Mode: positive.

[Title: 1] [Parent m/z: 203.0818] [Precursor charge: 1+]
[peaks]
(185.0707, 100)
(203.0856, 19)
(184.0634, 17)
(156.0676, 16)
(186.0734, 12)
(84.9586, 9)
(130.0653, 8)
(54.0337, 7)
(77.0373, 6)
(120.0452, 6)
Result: Formula C11H10N2O2, ion [M+H]+. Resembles Vasicinone (c1(=O)c2ccccc2nc2n1CCC2O) but not peak for peak; possibly an isomer. Retention 620 s.
Peak formulas, by exact mass: 120.0452 C7H6NO+ | 130.0653 C9H8N+ | 156.0676 C10H8N2+• | 184.0634 C11H8N2O+• | 185.0707 C11H9N2O+

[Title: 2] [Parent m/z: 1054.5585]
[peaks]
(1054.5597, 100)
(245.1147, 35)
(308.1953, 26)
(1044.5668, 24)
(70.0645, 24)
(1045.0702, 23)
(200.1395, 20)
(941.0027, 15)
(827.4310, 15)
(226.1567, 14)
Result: Unassigned. Retention 651 s.

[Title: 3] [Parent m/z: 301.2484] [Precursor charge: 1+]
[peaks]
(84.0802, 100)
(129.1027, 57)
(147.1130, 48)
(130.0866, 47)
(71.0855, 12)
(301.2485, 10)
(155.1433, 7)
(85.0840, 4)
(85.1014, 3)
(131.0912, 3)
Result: Lys-C10:0, C16H32N2O3, [M+H]+, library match (level 2). SMILES CCCCCCCCCC(=O)NC(CCCCN)C(=O)O The isomer C10:0 N-Acyl Lysine (CCCCCCCCCC(=O)NCCCCC(N)C(=O)O) fits about as well. Retention 659 s.
Peak formulas, by exact mass: 71.0855 C5H11+ | 84.0802 C5H10N+ | 85.1014 C6H13+ | 129.1027 C6H13N2O+ | 130.0866 C6H12NO2+ | 147.1130 C6H15N2O2+ | 155.1433 C10H19O+ | 301.2485 C16H33N2O3+ precursor

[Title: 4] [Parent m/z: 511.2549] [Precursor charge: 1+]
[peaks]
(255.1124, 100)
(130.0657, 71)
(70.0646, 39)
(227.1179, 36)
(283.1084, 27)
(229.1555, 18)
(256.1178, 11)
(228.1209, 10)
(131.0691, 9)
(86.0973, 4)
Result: Ion C27H35N4O6+, likely [M+H]+ of C27H34N4O6; structure open. Retention 662 s.
Peak formulas, by exact mass: 70.0646 C4H8N+ | 86.0973 C5H12N+ | 130.0657 C9H8N+ | 227.1179 C14H15N2O+ | 229.1555 C11H21N2O3+ | 255.1124 C15H15N2O2+ | 283.1084 C16H15N2O3+

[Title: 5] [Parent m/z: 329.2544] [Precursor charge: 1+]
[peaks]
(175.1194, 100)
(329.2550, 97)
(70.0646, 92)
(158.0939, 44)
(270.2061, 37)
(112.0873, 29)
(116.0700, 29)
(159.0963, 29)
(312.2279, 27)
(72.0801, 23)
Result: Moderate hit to C10:0 N-Acyl Arginine, CCCCCCCCCC(=O)NC(CCCN=C(N)N)C(=O)O; C16H32N4O3 as [M+H]+. The formula is firmer than the structure. Retention 668 s.
Peak formulas, by exact mass: 70.0646 C4H8N+ | 72.0801 C4H10N+ | 112.0873 C5H10N3+ | 116.0700 C5H10NO2+ | 175.1194 C6H15N4O2+ | 270.2061 C15H28NO3+ | 312.2279 C16H30N3O3+ | 329.2550 C16H33N4O3+ precursor

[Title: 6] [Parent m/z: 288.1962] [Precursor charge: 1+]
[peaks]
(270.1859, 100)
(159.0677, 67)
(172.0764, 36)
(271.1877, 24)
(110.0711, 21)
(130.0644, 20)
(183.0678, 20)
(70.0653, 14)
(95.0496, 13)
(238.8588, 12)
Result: Composition C18H26NO2+; not identified further. Retention 703 s.
Peak formulas, by exact mass: 70.0653 C4H8N+ | 95.0496 C6H7O+ | 130.0644 C9H8N+ | 159.0677 C10H9NO+• | 172.0764 C11H10NO+ | 270.1859 C18H24NO+

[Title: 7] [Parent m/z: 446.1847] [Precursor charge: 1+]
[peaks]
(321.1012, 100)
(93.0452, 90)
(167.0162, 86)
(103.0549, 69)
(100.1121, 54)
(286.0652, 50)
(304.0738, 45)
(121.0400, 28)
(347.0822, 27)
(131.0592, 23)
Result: Ion C21H28N5O4S+, likely [M+H]+ of C21H27N5O4S; structure open. Retention 738 s.
Peak formulas, by exact mass: 93.0452 C5H5N2+ | 100.1121 C6H14N+ | 103.0549 C8H7+ | 121.0400 C6H5N2O+ | 167.0162 C8H7O2S+ | 286.0652 C14H12N3O2S+ | 321.1012 C14H17N4O3S+ | 347.0822 C15H15N4O4S+

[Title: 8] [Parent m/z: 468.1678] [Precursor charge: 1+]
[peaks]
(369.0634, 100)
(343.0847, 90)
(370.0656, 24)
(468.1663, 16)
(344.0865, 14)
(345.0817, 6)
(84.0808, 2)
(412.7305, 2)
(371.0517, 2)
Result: Ion C21H27N5NaO4S+, likely [M+Na]+ of C21H27N5O4S; structure open. Retention 740 s.
Peak formulas, by exact mass: 343.0847 C14H16N4NaO3S+ | 345.0817 C19H13N4OS+ | 369.0634 C15H14N4NaO4S+ | 468.1663 C21H27N5NaO4S+ precursor

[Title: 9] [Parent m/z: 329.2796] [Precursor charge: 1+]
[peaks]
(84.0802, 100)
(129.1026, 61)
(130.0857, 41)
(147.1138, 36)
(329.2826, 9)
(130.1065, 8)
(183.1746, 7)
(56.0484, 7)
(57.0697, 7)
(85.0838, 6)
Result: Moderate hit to Lys-C12:0, CCCCCCCCCCCC(=O)NC(CCCCN)C(=O)O; C18H36N2O3 as [M+H]+. The formula is firmer than the structure. Chain isomers are possible. Retention 745 s.
Peak formulas, by exact mass: 57.0697 C4H9+ | 84.0802 C5H10N+ | 129.1026 C6H13N2O+ | 130.0857 C6H12NO2+ | 147.1138 C6H15N2O2+ | 329.2826 C18H37N2O3+ precursor

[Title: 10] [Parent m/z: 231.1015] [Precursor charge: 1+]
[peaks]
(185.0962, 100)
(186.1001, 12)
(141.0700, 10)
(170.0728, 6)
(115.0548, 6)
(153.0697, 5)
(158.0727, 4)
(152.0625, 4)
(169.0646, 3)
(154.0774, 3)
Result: Ion C14H15O3+, likely [M+H]+ of C14H14O3; structure open. Retention 756 s.
Peak formulas, by exact mass: 115.0548 C9H7+ | 141.0700 C11H9+ | 153.0697 C12H9+ | 185.0962 C13H13O+

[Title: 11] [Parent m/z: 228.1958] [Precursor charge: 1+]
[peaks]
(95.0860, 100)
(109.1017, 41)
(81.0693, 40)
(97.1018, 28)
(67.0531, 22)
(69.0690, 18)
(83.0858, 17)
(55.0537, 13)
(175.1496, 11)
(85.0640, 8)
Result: Composition C13H26NO2+; not identified further. Retention 758 s.
Peak formulas, by exact mass: 55.0537 C4H7+ | 81.0693 C6H9+ | 83.0858 C6H11+ | 85.0640 C5H9O+ | 95.0860 C7H11+ | 97.1018 C7H13+ | 109.1017 C8H13+

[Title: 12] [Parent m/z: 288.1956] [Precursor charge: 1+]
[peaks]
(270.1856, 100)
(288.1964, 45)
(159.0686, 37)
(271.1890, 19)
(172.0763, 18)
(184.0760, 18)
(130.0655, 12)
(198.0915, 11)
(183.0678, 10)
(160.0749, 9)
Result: Composition C18H26NO2+; not identified further. Likely class: Quinolines and derivatives. Retention 761 s.
Peak formulas, by exact mass: 130.0655 C9H8N+ | 159.0686 C10H9NO+• | 172.0763 C11H10NO+ | 270.1856 C18H24NO+ | 288.1964 C18H26NO2+ precursor

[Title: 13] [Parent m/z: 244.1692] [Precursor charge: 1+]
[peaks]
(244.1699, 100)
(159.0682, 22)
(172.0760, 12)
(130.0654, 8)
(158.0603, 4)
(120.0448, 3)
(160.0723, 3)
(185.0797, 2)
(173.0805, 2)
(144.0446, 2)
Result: HHQ, CCCCCCCc1cc(=O)c2ccccc2[nH]1; C16H21NO, [M+H]+. No standard was run. Retention 784 s.
Structure candidates for C16H21NO [M+H]+, most likely first: HHQ, CCCCCCCc1cc(=O)c2ccccc2[nH]1: 0.96 | none of these: 0.04
Peak formulas, by exact mass: 120.0448 C7H6NO+ | 130.0654 C9H8N+ | 144.0446 C9H6NO+ | 158.0603 C10H8NO+ | 159.0682 C10H9NO+• | 172.0760 C11H10NO+ | 244.1699 C16H22NO+ precursor

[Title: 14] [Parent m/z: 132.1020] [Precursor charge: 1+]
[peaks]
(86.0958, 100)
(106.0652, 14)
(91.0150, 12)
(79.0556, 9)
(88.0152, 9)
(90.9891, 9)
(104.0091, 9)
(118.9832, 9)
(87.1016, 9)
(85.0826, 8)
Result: Ion C6H14NO2+, likely [M+H]+ of C6H13NO2; structure open. Retention 812 s.
Peak formulas, by exact mass: 86.0958 C5H12N+

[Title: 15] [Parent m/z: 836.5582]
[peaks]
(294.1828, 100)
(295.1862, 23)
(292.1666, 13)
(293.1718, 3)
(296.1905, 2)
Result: Not annotated. Retention 900 s.

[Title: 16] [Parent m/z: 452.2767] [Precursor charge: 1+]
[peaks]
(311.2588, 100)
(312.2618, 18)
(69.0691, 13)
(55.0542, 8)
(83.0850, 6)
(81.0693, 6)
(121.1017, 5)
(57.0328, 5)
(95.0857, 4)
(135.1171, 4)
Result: LPE 16:1, C21H42NO7P, [M+H]+; lysophosphatidylethanolamine by its class-specific fragments. Retention 906 s.
Peak formulas, by exact mass: 55.0542 C4H7+ | 57.0328 C3H5O+ | 69.0691 C5H9+ | 81.0693 C6H9+ | 83.0850 C6H11+ | 95.0857 C7H11+ | 121.1017 C9H13+ | 135.1171 C10H15+ | 311.2588 C19H35O3+

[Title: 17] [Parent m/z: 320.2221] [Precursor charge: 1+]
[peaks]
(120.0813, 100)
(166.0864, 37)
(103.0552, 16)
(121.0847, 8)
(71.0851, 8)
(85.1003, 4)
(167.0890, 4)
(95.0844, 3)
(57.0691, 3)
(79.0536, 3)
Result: Putatively Phe-C10:0 (C19H29NO3, [M+H]+): C(=O)(CCCCCCCCC)NC(Cc1ccccc1)C(=O)O. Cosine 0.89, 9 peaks. Retention 926 s.
Peak formulas, by exact mass: 57.0691 C4H9+ | 71.0851 C5H11+ | 103.0552 C8H7+ | 120.0813 C8H10N+ phenylalanine immonium | 166.0864 C9H12NO2+

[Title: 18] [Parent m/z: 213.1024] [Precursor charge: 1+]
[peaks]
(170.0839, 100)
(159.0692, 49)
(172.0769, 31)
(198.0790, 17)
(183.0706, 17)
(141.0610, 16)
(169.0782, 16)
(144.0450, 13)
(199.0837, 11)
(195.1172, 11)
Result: Composition C13H13N2O+; not identified further. Retention 941 s.
Peak formulas, by exact mass: 144.0450 C9H6NO+ | 170.0839 C11H10N2+• | 172.0769 C11H10NO+ | 198.0790 C12H10N2O+•

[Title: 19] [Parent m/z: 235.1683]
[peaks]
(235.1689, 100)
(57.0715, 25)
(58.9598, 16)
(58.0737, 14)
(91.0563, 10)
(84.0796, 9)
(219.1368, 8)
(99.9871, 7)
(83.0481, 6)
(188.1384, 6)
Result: No confident match or formula. Retention 951 s.

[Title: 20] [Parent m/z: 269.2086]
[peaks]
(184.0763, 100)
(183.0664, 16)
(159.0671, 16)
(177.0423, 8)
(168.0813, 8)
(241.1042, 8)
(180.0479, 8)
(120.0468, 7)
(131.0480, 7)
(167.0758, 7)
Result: Unassigned. Retention 964 s.

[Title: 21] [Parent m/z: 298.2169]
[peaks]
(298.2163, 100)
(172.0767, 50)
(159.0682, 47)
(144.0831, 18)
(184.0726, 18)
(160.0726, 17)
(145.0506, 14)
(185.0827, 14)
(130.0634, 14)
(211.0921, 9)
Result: Unassigned. Retention 971 s.

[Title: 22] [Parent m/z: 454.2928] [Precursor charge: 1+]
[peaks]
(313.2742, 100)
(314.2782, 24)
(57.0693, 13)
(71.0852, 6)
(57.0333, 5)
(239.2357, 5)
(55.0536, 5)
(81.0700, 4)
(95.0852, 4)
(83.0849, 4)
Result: lysophosphatidylethanolamine; LPE 16:0; C21H44NO7P; [M+H]+. Retention 979 s.
Peak formulas, by exact mass: 55.0536 C4H7+ | 57.0333 C3H5O+ | 57.0693 C4H9+ | 71.0852 C5H11+ | 81.0700 C6H9+ | 83.0849 C6H11+ | 95.0852 C7H11+ | 313.2742 C19H37O3+

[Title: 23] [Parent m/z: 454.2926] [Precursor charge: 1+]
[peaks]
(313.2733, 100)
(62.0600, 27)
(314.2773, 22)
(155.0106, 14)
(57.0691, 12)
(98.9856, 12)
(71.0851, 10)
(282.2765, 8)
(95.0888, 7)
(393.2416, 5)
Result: Level 3: LPE 16:0 | C21H44NO7P | [M+H]+. Retention 1001 s.
Peak formulas, by exact mass: 57.0691 C4H9+ | 62.0600 C2H8NO+ | 71.0851 C5H11+ | 155.0106 C3H8O5P+ | 313.2733 C19H37O3+ | 393.2416 C19H38O6P+

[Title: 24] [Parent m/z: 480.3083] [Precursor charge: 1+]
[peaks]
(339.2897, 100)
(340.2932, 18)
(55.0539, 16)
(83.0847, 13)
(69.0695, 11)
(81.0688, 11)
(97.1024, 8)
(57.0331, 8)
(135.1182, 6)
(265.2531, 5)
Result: lysophosphatidylethanolamine; LPE 18:1; C23H46NO7P; [M+H]+. Retention 1002 s.
Peak formulas, by exact mass: 55.0539 C4H7+ | 57.0331 C3H5O+ | 69.0695 C5H9+ | 83.0847 C6H11+ | 265.2531 C18H33O+ | 339.2897 C21H39O3+

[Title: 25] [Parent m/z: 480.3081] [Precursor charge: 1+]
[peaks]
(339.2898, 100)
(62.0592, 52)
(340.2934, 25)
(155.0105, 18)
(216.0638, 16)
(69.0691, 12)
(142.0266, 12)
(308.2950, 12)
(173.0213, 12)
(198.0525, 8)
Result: lysophosphatidylethanolamine; LPE 18:1; C23H46NO7P; [M+H]+. The chain is known only by its carbons and double bonds. Retention 1024 s.
Peak formulas, by exact mass: 62.0592 C2H8NO+ | 69.0691 C5H9+ | 142.0266 C2H9NO4P+ | 155.0105 C3H8O5P+ | 173.0213 C3H10O6P+ | 198.0525 C5H13NO5P+ | 216.0638 C5H15NO6P+ | 308.2950 C20H38NO+ | 339.2898 C21H39O3+

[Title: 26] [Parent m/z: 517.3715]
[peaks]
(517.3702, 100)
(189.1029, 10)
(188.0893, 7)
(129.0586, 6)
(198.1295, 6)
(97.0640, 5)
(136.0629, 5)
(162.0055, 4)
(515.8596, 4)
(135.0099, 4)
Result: Unknown. Retention 1059 s.

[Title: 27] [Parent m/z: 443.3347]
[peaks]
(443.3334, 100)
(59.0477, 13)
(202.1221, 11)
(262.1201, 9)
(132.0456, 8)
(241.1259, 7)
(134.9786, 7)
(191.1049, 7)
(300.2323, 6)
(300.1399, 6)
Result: Unknown. Retention 1094 s.

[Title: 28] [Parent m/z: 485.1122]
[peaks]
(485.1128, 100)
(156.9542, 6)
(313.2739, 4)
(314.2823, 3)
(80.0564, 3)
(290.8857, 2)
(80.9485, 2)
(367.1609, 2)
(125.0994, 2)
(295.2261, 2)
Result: Unassigned. Retention 1097 s.

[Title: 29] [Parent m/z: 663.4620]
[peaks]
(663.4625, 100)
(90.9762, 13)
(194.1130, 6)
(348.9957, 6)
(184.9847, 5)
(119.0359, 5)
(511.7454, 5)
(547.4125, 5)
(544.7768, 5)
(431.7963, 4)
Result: No confident match or formula. Retention 1103 s.

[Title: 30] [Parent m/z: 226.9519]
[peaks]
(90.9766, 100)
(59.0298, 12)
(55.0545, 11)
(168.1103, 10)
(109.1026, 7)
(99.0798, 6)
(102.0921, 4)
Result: Unassigned. Retention 1128 s.

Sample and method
Source: Pseudomonas aeruginosa
Mass spectrometer: timsTOF Pro
Study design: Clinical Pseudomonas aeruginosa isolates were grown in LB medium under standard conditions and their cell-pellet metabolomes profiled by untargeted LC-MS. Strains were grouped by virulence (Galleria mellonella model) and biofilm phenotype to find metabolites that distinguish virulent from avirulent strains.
Run details: material: bacterial cell pellet; medium: LB medium; strain: isolate ZG302383; time: grown to OD600 about 2; extract: methanol; method: reversed-phase C18 LC-MS, ESI positive, timsTOF Pro
Project: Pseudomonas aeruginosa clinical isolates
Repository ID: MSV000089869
